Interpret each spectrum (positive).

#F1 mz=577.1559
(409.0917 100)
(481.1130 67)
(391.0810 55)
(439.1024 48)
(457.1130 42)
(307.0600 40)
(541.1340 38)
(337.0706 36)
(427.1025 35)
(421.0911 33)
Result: Fragment formulas: 541.1340 C27H25O12+, 481.1130 C25H21O10+, 457.1130 C23H21O10+, 439.1024 C23H19O9+, 409.0917 C22H17O8+, 307.0600 C18H11O5+. Composition C27H29O14+; not identified further. Confidence 1.00. Elutes at 281 s.
Possible structures for C27H30O15 [M+H-H2O]+ (probability): Vicenin 2, O=c1cc(-c2ccc(O)cc2)oc2c(C3OC(CO)C(O)C(O)C3O)c(O)c(C3OC(CO)C(O)C(O)C3O)c(O)c12 (0.20) | O=c1c(-c2ccc(O)cc2)coc2c(C3OC(CO)C(O)C(O)C3O)c(O)c(C3OC(CO)C(O)C(O)C3O)c(O)c12 (0.06) | other (0.74)

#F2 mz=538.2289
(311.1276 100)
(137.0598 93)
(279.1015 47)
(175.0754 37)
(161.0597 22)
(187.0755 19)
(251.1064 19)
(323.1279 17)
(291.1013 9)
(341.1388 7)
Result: Peaks explained: 311.1276 C19H19O4+, 137.0598 C8H9O2+. Tentative: Dehydrodiconiferyl alcohol 4-O-beta-D-glucopyranoside (C26H32O11, [M+NH4]+), COc1cc(C2Oc3c(OC)cc(C=CCO)cc3C2CO)ccc1OC1OC(CO)C(O)C(O)C1O, or a close isomer. Compound class: Phenylpropanoids and polyketides > 2-arylbenzofuran flavonoids. Elutes at 281 s.

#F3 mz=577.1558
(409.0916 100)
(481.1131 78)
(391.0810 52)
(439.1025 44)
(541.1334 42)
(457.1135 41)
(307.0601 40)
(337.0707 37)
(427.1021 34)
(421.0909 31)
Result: Main product ions: 481.1131 C25H21O10+, 409.0916 C22H17O8+. Composition C27H29O14+; not identified further. Confidence 1.00. Elutes at 282 s.

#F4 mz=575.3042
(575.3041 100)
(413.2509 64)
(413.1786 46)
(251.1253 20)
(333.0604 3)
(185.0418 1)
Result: Peaks explained: 413.2509 C20H38NaO7+, 413.1786 C18H30NaO9+. C26H48NaO12+; most likely C26H48O12 as [M+Na]+. No structure assigned. Confidence 0.97. Elutes at 282 s.

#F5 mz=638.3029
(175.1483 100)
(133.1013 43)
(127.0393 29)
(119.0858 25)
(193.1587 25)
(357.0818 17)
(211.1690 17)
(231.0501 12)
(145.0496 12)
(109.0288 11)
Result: Fragments: 175.1483 C13H19+, 133.1013 C10H13+. C28H48NO15+; most likely C28H44O15 as [M+NH4]+. No structure assigned. Confidence 0.95. Elutes at 283 s.

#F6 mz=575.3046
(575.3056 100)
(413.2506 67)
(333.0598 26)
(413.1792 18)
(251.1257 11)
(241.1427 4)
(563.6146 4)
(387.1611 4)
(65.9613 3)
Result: Main product ions: 413.2506 C20H38NaO7+, 413.1792 C18H30NaO9+, 251.1257 C12H20NaO4+. C26H48NaO12+; most likely C26H48O12 as [M+Na]+. No structure assigned. Confidence 0.97. Elutes at 283 s.

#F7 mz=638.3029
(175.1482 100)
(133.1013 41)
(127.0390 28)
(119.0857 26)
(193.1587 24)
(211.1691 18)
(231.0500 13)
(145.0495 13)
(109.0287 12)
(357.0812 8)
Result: Assigned ions: 175.1482 C13H19+, 133.1013 C10H13+. C28H48NO15+; most likely C28H44O15 as [M+NH4]+. No structure assigned. Confidence 0.95. Elutes at 284 s.

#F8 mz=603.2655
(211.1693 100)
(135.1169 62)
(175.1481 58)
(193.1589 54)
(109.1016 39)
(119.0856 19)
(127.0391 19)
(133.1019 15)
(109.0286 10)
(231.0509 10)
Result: Fragment formulas: 211.1693 C13H23O2+, 193.1589 C13H21O+, 175.1481 C13H19+, 135.1169 C10H15+, 119.0856 C9H11+, 109.1016 C8H13+. Composition C28H43O14+; not identified further. Confidence 0.95. Elutes at 284 s.

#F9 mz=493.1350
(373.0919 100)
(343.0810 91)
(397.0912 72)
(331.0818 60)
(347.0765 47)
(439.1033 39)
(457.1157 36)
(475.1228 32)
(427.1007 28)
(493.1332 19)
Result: Composition C23H25O12+; not identified further. Class: Flavonoids. Confidence 1.00. Elutes at 284 s.

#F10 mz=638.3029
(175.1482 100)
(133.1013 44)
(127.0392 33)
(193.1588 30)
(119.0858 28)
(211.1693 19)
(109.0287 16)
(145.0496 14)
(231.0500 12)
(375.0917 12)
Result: C28H48NO15+; most likely C28H44O15 as [M+NH4]+. No structure assigned. Confidence 0.95. Elutes at 285 s.

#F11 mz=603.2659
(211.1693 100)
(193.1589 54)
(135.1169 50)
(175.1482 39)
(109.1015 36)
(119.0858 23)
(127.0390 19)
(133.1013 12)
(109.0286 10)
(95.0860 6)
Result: Peaks explained: 211.1693 C13H23O2+, 193.1589 C13H21O+, 175.1482 C13H19+, 135.1169 C10H15+, 119.0858 C9H11+, 109.1015 C8H13+. Composition C28H43O14+; not identified further. Confidence 0.95. Elutes at 285 s.

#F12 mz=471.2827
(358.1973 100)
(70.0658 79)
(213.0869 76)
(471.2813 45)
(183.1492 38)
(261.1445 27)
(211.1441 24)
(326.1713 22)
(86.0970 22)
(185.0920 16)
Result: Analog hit: diprotin A | CCC(C)C(N)C(=O)N1CCCC1C(=O)NC(C(=O)O)C(C)CC | [M+H]+ | delta +129.0426 | +C5H7NO3. 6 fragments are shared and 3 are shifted. That gives C22H38N4O7 ([M+H]+). The link is tentative. Elutes at 286 s.

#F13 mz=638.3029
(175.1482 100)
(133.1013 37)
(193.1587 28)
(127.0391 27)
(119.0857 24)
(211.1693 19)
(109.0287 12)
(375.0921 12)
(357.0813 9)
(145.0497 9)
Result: Peaks explained: 211.1693 C13H23O2+, 193.1587 C13H21O+, 175.1482 C13H19+, 133.1013 C10H13+, 127.0391 C6H7O3+, 119.0857 C9H11+. C28H48NO15+; most likely C28H44O15 as [M+NH4]+. No structure assigned. Confidence 0.95. Elutes at 286 s.

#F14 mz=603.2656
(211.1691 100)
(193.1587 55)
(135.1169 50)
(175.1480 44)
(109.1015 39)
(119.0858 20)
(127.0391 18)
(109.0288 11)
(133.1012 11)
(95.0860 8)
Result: Fragments: 211.1691 C13H23O2+, 193.1587 C13H21O+, 175.1480 C13H19+, 135.1169 C10H15+, 119.0858 C9H11+, 109.1015 C8H13+. Composition C28H43O14+; not identified further. Confidence 0.95. Elutes at 287 s.

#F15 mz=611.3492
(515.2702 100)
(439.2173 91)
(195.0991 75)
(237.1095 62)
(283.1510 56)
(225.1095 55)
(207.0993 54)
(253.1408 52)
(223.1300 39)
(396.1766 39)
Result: Not annotated. Elutes at 287 s.

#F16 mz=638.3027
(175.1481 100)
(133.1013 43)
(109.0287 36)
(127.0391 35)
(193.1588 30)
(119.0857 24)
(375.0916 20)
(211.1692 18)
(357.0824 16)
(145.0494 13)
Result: Main product ions: 175.1481 C13H19+, 133.1013 C10H13+. C28H48NO15+; most likely C28H44O15 as [M+NH4]+. No structure assigned. Confidence 0.94. Elutes at 289 s.

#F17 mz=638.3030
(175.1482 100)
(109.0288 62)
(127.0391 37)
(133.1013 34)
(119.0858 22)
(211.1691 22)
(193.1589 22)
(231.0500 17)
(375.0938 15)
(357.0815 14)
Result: C28H48NO15+; most likely C28H44O15 as [M+NH4]+. No structure assigned. Confidence 0.93. Elutes at 290 s.

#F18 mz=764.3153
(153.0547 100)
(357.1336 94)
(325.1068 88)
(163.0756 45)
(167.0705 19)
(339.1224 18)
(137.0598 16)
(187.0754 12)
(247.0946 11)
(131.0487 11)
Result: Fragment formulas: 357.1336 C20H21O6+, 339.1224 C20H19O5+, 325.1068 C19H17O5+, 167.0705 C9H11O3+, 163.0756 C10H11O2+, 153.0547 C8H9O3+. C37H50NO16+; most likely C37H46O16 as [M+NH4]+. No structure assigned. Confidence 0.94. Elutes at 290 s.
Possible structures for C37H46O16 [M+NH4]+ (probability): COc1cc(C(O)C(CO)Oc2c(OC)cc(C3Oc4c(OC)cc(C=CCO)cc4C3COC3OC(CO)C(O)C(O)C3O)cc2OC)ccc1O (0.12) | COc1cc(C(O)C(CO)Oc2c(OC)cc(C3Oc4c(OC)cc(C=CCO)cc4C3CO)cc2OC)ccc1OC1OC(CO)C(O)C(O)C1O (in silico) (0.03) | other (0.85)

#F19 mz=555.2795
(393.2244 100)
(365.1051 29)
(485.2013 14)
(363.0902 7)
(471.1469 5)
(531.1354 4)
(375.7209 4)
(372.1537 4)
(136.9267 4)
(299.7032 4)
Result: Unassigned. Elutes at 291 s.

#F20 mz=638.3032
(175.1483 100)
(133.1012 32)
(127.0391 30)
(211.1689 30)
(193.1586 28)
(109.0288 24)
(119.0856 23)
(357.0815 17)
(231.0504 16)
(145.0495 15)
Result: Main product ions: 211.1689 C13H23O2+, 193.1586 C13H21O+, 175.1483 C13H19+, 133.1012 C10H13+, 127.0391 C6H7O3+, 109.0288 C6H5O2+. C28H48NO15+; most likely C28H44O15 as [M+NH4]+. No structure assigned. Confidence 0.93. Elutes at 292 s.

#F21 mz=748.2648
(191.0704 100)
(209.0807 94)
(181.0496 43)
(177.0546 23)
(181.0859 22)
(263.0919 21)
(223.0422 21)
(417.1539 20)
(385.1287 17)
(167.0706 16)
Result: No annotation. Elutes at 294 s.

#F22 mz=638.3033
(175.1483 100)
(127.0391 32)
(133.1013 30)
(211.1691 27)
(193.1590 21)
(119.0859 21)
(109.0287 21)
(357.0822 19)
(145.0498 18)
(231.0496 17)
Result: Fragments: 211.1691 C13H23O2+, 193.1590 C13H21O+, 175.1483 C13H19+, 133.1013 C10H13+, 127.0391 C6H7O3+, 119.0859 C9H11+. C28H48NO15+; most likely C28H44O15 as [M+NH4]+. No structure assigned. Confidence 0.93. Elutes at 294 s.

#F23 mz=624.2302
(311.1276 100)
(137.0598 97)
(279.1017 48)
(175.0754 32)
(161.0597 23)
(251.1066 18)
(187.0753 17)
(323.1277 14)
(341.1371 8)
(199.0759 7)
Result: Fragments: 311.1276 C19H19O4+, 279.1017 C18H15O3+, 137.0598 C8H9O2+. C29H38NO14+; most likely C29H34O14 as [M+NH4]+. No structure assigned. Confidence 0.91. Elutes at 298 s.
Possible structures for C29H34O14 [M+NH4]+ (probability): COc1cc(C2Oc3c(OC)cc(C=CCOC4OC(COC(=O)CC(=O)O)C(O)C(O)C4O)cc3C2CO)ccc1O (in silico) (0.10) | other (0.90)

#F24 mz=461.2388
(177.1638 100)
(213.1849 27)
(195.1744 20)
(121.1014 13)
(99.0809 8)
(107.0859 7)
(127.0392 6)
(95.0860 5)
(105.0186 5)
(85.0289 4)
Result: Peaks explained: 213.1849 C13H25O2+, 177.1638 C13H21+. Composition C22H37O10+; not identified further. Confidence 1.00. Elutes at 300 s.

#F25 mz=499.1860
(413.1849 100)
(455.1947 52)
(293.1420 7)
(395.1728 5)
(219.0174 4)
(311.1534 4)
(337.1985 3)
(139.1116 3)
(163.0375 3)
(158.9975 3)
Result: No confident match or formula. Elutes at 300 s.

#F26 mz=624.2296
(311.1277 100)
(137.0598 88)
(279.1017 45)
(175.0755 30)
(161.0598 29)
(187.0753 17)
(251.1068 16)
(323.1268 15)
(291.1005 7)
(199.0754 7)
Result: Main product ions: 311.1277 C19H19O4+, 279.1017 C18H15O3+, 137.0598 C8H9O2+. C29H38NO14+; most likely C29H34O14 as [M+NH4]+. No structure assigned. Class: 2-arylbenzofuran flavonoids. Confidence 0.91. Elutes at 300 s.
Possible structures for C29H34O14 [M+NH4]+ (probability): COc1cc(C2Oc3c(OC)cc(C=CCOC4OC(COC(=O)CC(=O)O)C(O)C(O)C4O)cc3C2CO)ccc1O (in silico) (0.10) | other (0.90)

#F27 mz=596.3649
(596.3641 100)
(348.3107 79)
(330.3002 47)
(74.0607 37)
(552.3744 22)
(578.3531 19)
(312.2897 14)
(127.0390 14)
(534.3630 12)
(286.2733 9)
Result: Assigned ions: 348.3107 C19H42NO4+, 330.3002 C19H40NO3+. Composition C28H54NO12+; not identified further. Confidence 0.91. Elutes at 304 s.

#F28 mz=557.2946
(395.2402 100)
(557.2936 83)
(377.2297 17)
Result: No annotation. Elutes at 308 s.

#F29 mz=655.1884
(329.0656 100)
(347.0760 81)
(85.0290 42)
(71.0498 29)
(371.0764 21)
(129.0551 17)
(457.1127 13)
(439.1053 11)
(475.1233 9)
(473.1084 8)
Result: Fragment formulas: 371.0764 C19H15O8+, 347.0760 C17H15O8+, 329.0656 C17H13O7+, 129.0551 C6H9O3+, 85.0290 C4H5O2+, 71.0498 C4H7O+. Composition C29H35O17+; not identified further. Confidence 0.99. Elutes at 309 s.

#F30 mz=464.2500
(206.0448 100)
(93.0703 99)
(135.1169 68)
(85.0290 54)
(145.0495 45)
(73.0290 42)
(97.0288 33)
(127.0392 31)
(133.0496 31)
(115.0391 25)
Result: Fragment formulas: 206.0448 C10H8NO4+, 93.0703 C7H9+. Composition C21H38NO10+; not identified further. Class: Prenol lipids. Confidence 1.00. Elutes at 311 s.

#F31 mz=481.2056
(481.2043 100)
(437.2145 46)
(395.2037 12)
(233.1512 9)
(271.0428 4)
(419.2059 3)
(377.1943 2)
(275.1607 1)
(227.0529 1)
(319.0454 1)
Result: Assigned ions: 437.2145 C21H34NaO8+, 419.2059 C21H32NaO7+, 395.2037 C19H32NaO7+, 271.0428 C9H12NaO8+, 233.1512 C13H22NaO2+. C22H34NaO10+; most likely C22H34O10 as [M+Na]+. No structure assigned. Confidence 0.97. Elutes at 312 s.
Possible structures for C22H34O10 [M+Na]+ (probability): CC1=CC(=O)CC(C)(C)C1CCC(C)OC1OC(COC(=O)CC(=O)O)C(O)C(O)C1O (0.35) | other (0.65)

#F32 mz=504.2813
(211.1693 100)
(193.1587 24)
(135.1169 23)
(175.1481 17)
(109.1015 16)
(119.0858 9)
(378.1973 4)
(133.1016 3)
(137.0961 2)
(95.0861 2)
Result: Main product ions: 211.1693 C13H23O2+, 193.1587 C13H21O+, 175.1481 C13H19+, 135.1169 C10H15+, 119.0858 C9H11+, 109.1015 C8H13+. C24H42NO10+; most likely C24H38O10 as [M+NH4]+. No structure assigned. Class: Fatty Acyls. Confidence 0.98. Elutes at 312 s.

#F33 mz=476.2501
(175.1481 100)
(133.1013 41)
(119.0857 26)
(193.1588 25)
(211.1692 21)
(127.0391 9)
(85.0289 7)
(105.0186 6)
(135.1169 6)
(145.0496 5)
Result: Peaks explained: 175.1481 C13H19+, 133.1013 C10H13+, 119.0857 C9H11+. C22H38NO10+; most likely C22H34O10 as [M+NH4]+. No structure assigned. Confidence 0.94. Elutes at 313 s.
Possible structures for C22H34O10 [M+NH4]+ (probability): CC1=CC(=O)CC(C)(C)C1CCC(C)OC1OC(COC(=O)CC(=O)O)C(O)C(O)C1O (0.38) | CC(=O)CCC1=C(C)CC(OC2OC(COC(=O)CC(=O)O)C(O)C(O)C2O)CC1(C)C (in silico) (0.04) | other (0.58)

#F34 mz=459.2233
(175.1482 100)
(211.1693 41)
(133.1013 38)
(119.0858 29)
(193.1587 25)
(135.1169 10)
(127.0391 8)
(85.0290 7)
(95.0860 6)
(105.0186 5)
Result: Fragments: 211.1693 C13H23O2+, 193.1587 C13H21O+, 175.1482 C13H19+, 135.1169 C10H15+, 133.1013 C10H13+, 119.0858 C9H11+. Composition C22H35O10+; not identified further. Confidence 0.99. Elutes at 314 s.

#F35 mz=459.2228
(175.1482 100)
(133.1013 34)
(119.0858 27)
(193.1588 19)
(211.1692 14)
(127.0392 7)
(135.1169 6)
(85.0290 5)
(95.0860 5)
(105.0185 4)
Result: Fragment formulas: 193.1588 C13H21O+, 175.1482 C13H19+, 133.1013 C10H13+, 119.0858 C9H11+. Composition C22H35O10+; not identified further. Confidence 0.99. Elutes at 315 s.

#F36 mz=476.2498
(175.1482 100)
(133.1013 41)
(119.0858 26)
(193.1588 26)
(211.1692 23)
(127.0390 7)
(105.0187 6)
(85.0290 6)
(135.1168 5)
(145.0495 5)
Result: Fragment formulas: 211.1692 C13H23O2+, 193.1588 C13H21O+, 175.1482 C13H19+, 133.1013 C10H13+, 127.0390 C6H7O3+, 119.0858 C9H11+. C22H38NO10+; most likely C22H34O10 as [M+NH4]+. No structure assigned. Confidence 0.94. Elutes at 316 s.
Possible structures for C22H34O10 [M+NH4]+ (probability): CC1=CC(=O)CC(C)(C)C1CCC(C)OC1OC(COC(=O)CC(=O)O)C(O)C(O)C1O (0.38) | CC(=O)CCC1=C(C)CC(OC2OC(COC(=O)CC(=O)O)C(O)C(O)C2O)CC1(C)C (in silico) (0.04) | other (0.58)

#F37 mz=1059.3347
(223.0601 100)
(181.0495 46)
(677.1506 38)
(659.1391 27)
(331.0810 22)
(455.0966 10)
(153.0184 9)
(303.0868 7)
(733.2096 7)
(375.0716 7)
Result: No annotation. Elutes at 316 s.

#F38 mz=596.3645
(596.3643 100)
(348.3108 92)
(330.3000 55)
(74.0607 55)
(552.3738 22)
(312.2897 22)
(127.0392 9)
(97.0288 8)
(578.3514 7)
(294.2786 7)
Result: Assigned ions: 552.3738 C27H54NO10+, 348.3108 C19H42NO4+, 330.3000 C19H40NO3+, 312.2897 C19H38NO2+, 127.0392 C6H7O3+, 74.0607 C3H8NO+. C28H54NO12+; most likely C28H53NO12 as [M+H]+. No structure assigned. Confidence 0.86. Elutes at 316 s.

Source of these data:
Sample origin: Goeppertia ornata
Mass spectrometer: Orbitrap Fusion
Setting: botanical garden, adult live plants
Material: leaf
Data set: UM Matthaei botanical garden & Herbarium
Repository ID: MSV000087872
